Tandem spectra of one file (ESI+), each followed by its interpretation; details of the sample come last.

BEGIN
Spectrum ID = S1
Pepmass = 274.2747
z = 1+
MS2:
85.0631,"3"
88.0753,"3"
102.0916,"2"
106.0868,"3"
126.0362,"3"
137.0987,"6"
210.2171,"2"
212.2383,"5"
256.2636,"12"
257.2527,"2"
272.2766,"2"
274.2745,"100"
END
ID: C16H36NO2+; most likely C16H35NO2 as [M+H]+. No structure assigned. tR 4.0 min.
Peaks: m/z 274.2745 precursor; m/z 256.2636 C16H34NO+ loss of H2O; m/z 212.2383 C14H30N+ loss of C2H6O2; m/z 106.0868 C4H12NO2+; m/z 102.0916 C5H12NO+; m/z 88.0753 C4H10NO+
Possible structures (probability): Lauryldiethanolamine, CCCCCCCCCCCCN(CCO)CCO as [M+H]+ (0.39); Palmitic acid, CCCCCCCCCCCCCCCC(=O)O as [M+NH4]+ (0.15); not listed (0.46)

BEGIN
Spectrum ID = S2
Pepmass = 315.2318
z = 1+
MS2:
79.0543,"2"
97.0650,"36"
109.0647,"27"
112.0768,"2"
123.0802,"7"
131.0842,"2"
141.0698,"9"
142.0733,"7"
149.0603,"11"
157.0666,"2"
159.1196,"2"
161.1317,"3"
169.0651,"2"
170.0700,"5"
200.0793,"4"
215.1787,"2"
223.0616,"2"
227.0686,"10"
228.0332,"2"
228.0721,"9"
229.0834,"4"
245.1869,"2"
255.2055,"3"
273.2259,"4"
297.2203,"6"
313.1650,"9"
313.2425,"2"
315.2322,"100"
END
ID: The ion is C21H31O2+. Class: Steroids and steroid derivatives. tR 4.1 min.
Peaks: m/z 315.2322 precursor; m/z 297.2203 C21H29O+ loss of H2O; m/z 215.1787 C16H23+; m/z 169.0651 C12H9O+; m/z 161.1317 C12H17+; m/z 149.0603 C9H9O2+; m/z 141.0698 C11H9+; m/z 123.0802 C8H11O+; m/z 109.0647 C7H9O+; m/z 97.0650 C6H9O+; m/z 79.0543 C6H7+
Possible structures for C21H30O2 [M+H]+ (probability): CC1C=CC2C3CCC4=CC(=O)CCC4(C)C3CCC2(C)C1O (0.04); C=COC1CCC2C3CCC4=CC(=O)CCC4(C)C3CCC12C (0.03); Vinyltestosterone, C=CC1(O)CCC2C3CCC4=CC(=O)CCC4(C)C3CCC21C (0.03); CC12CCC(=O)C=C1CCC1C2CCC2(C)C1CCC21CC1O (0.03); not listed (0.87)

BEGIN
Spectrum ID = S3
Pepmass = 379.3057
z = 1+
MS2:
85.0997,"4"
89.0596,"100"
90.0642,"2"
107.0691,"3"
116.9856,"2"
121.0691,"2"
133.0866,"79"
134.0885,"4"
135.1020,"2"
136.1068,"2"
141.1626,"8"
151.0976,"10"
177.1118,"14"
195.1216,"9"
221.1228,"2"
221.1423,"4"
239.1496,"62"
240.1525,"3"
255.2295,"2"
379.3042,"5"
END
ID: C20H43O6+; most likely C20H42O6 as [M+H]+. No structure assigned. Class: Organooxygen compounds. tR 4.2 min.
Peaks: m/z 379.3042 precursor; m/z 239.1496 C10H23O6+; m/z 195.1216 C8H19O5+; m/z 177.1118 C8H17O4+; m/z 133.0866 C6H13O3+; m/z 89.0596 C4H9O2+
Possible structures for C20H42O6 [M+H]+ (probability): 2-[2-[2-[2-(2-decoxyethoxy)ethoxy]ethoxy]ethoxy]ethanol, CCCCCCCCCCOCCOCCOCCOCCOCCO (0.43); CCCCCCCCC(C)OCCOCCOCCOCCOCCO (0.17); CCCCCCC(C)CCOCCOCCOCCOCCOCCO (0.04); not listed (0.36)

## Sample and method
Organism: Homo sapiens
Mass spectrometer: maXis
Preparation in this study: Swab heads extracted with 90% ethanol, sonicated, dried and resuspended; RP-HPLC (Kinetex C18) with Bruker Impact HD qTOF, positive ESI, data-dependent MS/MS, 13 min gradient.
Sample metadata: extract: 90% ethanol; method: RP C18 LC-MS/MS positive, maXis qTOF; material: feces (swab extract)
Title: AMG 500 antibiotics 09222016
Keywords: Fecal, American Gut, antibiotic
